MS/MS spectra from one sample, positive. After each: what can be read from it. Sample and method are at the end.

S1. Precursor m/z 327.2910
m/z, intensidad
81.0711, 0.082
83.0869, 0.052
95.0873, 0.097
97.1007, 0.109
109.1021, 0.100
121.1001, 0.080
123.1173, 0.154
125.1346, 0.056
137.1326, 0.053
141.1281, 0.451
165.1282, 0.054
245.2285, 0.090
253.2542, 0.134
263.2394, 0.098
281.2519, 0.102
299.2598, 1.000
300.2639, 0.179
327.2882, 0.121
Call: Likely formula C20H38O3 ([M+H]+, ion C20H39O3+). Elutes at 456 s.
Assigned peaks: 81.0711 = C6H9+ | 97.1007 = C7H13+ | 109.1021 = C8H13+ | 123.1173 = C9H15+ | 137.1326 = C10H17+ | 141.1281 = C9H17O+ | 165.1282 = C11H17O+ | 245.2285 = C18H29+ | 253.2542 = C17H33O+ | 299.2598 = C18H35O3+ | 327.2882 = C20H39O3+ precursor
Possible structures for C20H38O3 [M+H]+ (probability): ethyl 10-oxooctadecanoate, CCCCCCCCC(=O)CCCCCCCCC(=O)OCC, p=25% | none of these, p=75%

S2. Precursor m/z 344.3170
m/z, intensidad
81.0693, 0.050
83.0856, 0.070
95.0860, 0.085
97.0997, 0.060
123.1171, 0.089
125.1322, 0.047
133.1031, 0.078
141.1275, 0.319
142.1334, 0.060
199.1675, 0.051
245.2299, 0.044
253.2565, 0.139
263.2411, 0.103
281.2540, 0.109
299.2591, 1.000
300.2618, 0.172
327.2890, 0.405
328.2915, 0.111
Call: Likely formula C20H38O3 ([M+NH4]+, ion C20H42NO3+). Class: Fatty Acyls. Elutes at 457 s.
Assigned peaks: 81.0693 = C6H9+ | 83.0856 = C6H11+ | 95.0860 = C7H11+ | 123.1171 = C9H15+ | 125.1322 = C9H17+ | 141.1275 = C9H17O+ | 299.2591 = C18H35O3+ | 327.2890 = C20H39O3+
Possible structures for C20H38O3 [M+NH4]+ (probability): ethyl 10-oxooctadecanoate, CCCCCCCCC(=O)CCCCCCCCC(=O)OCC, p=15% | none of these, p=85%

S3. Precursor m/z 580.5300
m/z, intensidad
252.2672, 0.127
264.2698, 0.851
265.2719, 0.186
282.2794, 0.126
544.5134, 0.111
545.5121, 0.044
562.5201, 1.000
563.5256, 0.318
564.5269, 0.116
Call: Likely formula C36H69NO4 ([M+H]+, ion C36H70NO4+). Elutes at 526 s.
Assigned peaks: 264.2698 = C18H34N+ | 282.2794 = C18H36NO+ | 544.5134 = C36H66NO2+ | 562.5201 = C36H68NO3+

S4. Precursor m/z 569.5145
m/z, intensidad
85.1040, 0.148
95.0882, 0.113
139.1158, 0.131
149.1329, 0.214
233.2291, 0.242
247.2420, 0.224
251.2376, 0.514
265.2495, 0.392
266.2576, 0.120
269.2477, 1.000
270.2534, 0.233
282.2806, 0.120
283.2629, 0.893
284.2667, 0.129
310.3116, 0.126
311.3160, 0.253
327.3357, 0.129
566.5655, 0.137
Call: Composition C35H69O5+; not identified further. Elutes at 550 s.
Assigned peaks: 149.1329 = C11H17+ | 247.2420 = C18H31+ | 251.2376 = C17H31O+ | 269.2477 = C17H33O2+ | 283.2629 = C18H35O2+

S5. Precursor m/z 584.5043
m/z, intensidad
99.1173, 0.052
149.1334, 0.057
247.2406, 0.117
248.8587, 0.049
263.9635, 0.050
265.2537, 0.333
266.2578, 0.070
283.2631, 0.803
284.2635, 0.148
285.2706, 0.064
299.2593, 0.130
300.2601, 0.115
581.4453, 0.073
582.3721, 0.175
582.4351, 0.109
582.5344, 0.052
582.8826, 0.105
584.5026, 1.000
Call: [M+Na]+ of Cer 36:3;O2, C36H67NO3. Another ion of the same compound would help confirm this. Elutes at 559 s.
Assigned peaks: 99.1173 = C7H15+ | 149.1334 = C11H17+ | 265.2537 = C18H33O+ | 283.2631 = C18H35O2+ | 299.2593 = C18H35O3+ | 584.5026 = C36H67NNaO3+ precursor

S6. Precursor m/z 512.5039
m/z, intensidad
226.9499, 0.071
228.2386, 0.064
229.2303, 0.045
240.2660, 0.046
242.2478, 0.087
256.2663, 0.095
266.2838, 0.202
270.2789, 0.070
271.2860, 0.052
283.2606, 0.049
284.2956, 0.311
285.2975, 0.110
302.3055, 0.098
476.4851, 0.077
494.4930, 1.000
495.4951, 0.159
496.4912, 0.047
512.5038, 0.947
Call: Likely formula C32H65NO3 ([M+H]+, ion C32H66NO3+). Class: Sphingolipids. Elutes at 560 s.
Assigned peaks: 242.2478 = C15H32NO+ | 266.2838 = C18H36N+ | 270.2789 = C17H36NO+ | 284.2956 = C18H38NO+ | 302.3055 = C18H40NO2+ | 476.4851 = C32H62NO+ | 494.4930 = C32H64NO2+ | 512.5038 = C32H66NO3+ precursor

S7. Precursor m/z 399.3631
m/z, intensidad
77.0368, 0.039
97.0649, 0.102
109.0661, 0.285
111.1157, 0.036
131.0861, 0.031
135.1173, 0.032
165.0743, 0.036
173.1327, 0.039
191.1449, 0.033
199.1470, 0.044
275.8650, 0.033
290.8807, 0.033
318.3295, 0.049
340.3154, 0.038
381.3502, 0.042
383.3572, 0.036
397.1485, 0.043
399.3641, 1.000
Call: Composition C28H47O+; not identified further. Class: Steroids and steroid derivatives. Elutes at 568 s.
Assigned peaks: 97.0649 = C6H9O+ | 109.0661 = C7H9O+ | 131.0861 = C10H11+ | 135.1173 = C10H15+ | 173.1327 = C13H17+ | 340.3154 = C25H40+• | 399.3641 = C28H47O+ precursor
Possible structures for C28H46O [M+H]+ (probability): CCC(C)CCCC(C)C1CCC2C3CCC4=CC(=O)CCC4(C)C3CCC12C, p=21% | Dihydrotachysterol, CC1CCC(O)CC1=CC=C1CCCC2(C)C1CCC2C(C)C=CC(C)C(C)C, p=7% | CCC(CCCC(C)C)C1CCC2C3CCC4=CC(=O)CCC4(C)C3CCC12C, p=6% | campest-4-en-3-one, CC(C)C(C)CCC(C)C1CCC2C3CCC4=CC(=O)CCC4(C)C3CCC12C, p=6% | CC(C)CCCC(C)C1CCC2C3C(C)CC4=CC(=O)CCC4(C)C3CCC12C, p=4% | none of these, p=56%

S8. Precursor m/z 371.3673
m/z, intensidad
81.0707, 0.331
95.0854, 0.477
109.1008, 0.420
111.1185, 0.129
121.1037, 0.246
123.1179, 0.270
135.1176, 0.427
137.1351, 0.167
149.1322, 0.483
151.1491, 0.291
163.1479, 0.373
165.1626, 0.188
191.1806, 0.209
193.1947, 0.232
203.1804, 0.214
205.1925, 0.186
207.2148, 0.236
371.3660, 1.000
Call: Composition C27H47+; not identified further. Class: Steroids and steroid derivatives. Elutes at 583 s.
Assigned peaks: 81.0707 = C6H9+ | 95.0854 = C7H11+ | 109.1008 = C8H13+ | 123.1179 = C9H15+ | 135.1176 = C10H15+ | 149.1322 = C11H17+ | 151.1491 = C11H19+ | 163.1479 = C12H19+ | 191.1806 = C14H23+ | 193.1947 = C14H25+ | 203.1804 = C15H23+ | 371.3660 = C27H47+ precursor

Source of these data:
Source: Homo sapiens
Mass spectrometer: impact
This injection: extract: ethanol-water (9:1); material: feces; clinical group: healthy; time: day 24; method: C18 reverse phase, ESI positive, Maxis Impact HD
Title: Malawi Legume Study
Accession: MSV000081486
